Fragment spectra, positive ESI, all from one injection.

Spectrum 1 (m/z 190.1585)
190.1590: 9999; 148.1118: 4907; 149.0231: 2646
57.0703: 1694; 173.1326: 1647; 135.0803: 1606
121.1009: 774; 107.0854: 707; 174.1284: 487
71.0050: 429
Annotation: The ion is C13H20N+. It comes off at 2.3 min.
Peak formulas, by exact mass: 190.1590 precursor; 174.1284 C12H16N+ loss of CH4; 173.1326 C13H17+ loss of NH3; 148.1118 C10H14N+ loss of C3H6; 121.1009 C9H13+ loss of C4H7N; 107.0854 C8H11+ loss of C5H9N; 57.0703 C4H9+

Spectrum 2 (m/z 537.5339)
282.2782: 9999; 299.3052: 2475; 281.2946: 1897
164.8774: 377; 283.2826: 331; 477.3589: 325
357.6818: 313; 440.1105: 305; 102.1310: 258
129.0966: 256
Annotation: C34H69N2O2+; most likely C34H68N2O2 as [M+H]+. No structure assigned. It comes off at 2.6 min.
Peak formulas, by exact mass: 299.3052 C18H39N2O+; 282.2782 C18H36NO+; 281.2946 C18H37N2+
Ranked candidates for C34H68N2O2 [M+H]+: N-[2-(hexadecanoylamino)ethyl]hexadecanamide, CCCCCCCCCCCCCCCC(=O)NCCNC(=O)CCCCCCCCCCCCCCC: 0.57; none of these: 0.43

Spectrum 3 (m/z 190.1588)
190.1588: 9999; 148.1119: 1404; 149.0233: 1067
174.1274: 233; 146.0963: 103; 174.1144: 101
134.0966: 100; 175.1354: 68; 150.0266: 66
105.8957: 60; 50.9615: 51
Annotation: The ion is C13H20N+. It comes off at 2.7 min.
Peak formulas, by exact mass: 190.1588 precursor; 174.1274 C12H16N+ loss of CH4; 148.1119 C10H14N+ loss of C3H6; 146.0963 C10H12N+ loss of C3H8; 134.0966 C9H12N+ loss of C4H8

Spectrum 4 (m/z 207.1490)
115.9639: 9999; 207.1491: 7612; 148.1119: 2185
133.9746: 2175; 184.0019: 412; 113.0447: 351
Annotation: Not annotated. It comes off at 2.9 min.

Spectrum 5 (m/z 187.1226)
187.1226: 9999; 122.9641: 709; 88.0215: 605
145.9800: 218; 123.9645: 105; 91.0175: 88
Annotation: Unassigned. It comes off at 2.9 min.

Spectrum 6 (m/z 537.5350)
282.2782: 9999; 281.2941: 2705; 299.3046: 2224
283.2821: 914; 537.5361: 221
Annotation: C34H69N2O2+; most likely C34H68N2O2 as [M+H]+. No structure assigned. It comes off at 3.0 min.
Peak formulas, by exact mass: 537.5361 precursor; 299.3046 C18H39N2O+; 282.2782 C18H36NO+; 281.2941 C18H37N2+
Ranked candidates for C34H68N2O2 [M+H]+: N-[2-(hexadecanoylamino)ethyl]hexadecanamide, CCCCCCCCCCCCCCCC(=O)NCCNC(=O)CCCCCCCCCCCCCCC: 0.58; none of these: 0.42

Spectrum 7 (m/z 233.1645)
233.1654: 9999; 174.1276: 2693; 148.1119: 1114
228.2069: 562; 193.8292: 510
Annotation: C14H21N2O+; most likely C14H20N2O as [M+H]+. No structure assigned. It comes off at 3.0 min.
Peak formulas, by exact mass: 233.1654 precursor; 174.1276 C12H16N+ loss of C2H5NO; 148.1119 C10H14N+ loss of C4H7NO

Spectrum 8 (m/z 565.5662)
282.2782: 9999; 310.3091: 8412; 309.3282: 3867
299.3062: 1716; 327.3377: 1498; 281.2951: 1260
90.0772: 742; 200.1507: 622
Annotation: C36H73N2O2+; most likely C36H72N2O2 as [M+H]+. No structure assigned. It comes off at 3.3 min.
Peak formulas, by exact mass: 327.3377 C20H43N2O+; 310.3091 C20H40NO+; 299.3062 C18H39N2O+; 282.2782 C18H36NO+; 281.2951 C18H37N2+
Ranked candidates for C36H72N2O2 [M+H]+: N-[2-(hexadecanoylamino)ethyl]octadecanamide, CCCCCCCCCCCCCCCCCC(=O)NCCNC(=O)CCCCCCCCCCCCCCC: 0.56; none of these: 0.44

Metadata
Mass spectrometer: Q Exactive
Study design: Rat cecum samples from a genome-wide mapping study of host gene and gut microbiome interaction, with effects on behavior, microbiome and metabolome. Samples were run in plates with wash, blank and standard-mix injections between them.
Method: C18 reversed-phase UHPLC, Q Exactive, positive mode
Run type: blank
Study: SEED - Rat Cecum
Keywords: SEED, CMI, rat, cecum
MassIVE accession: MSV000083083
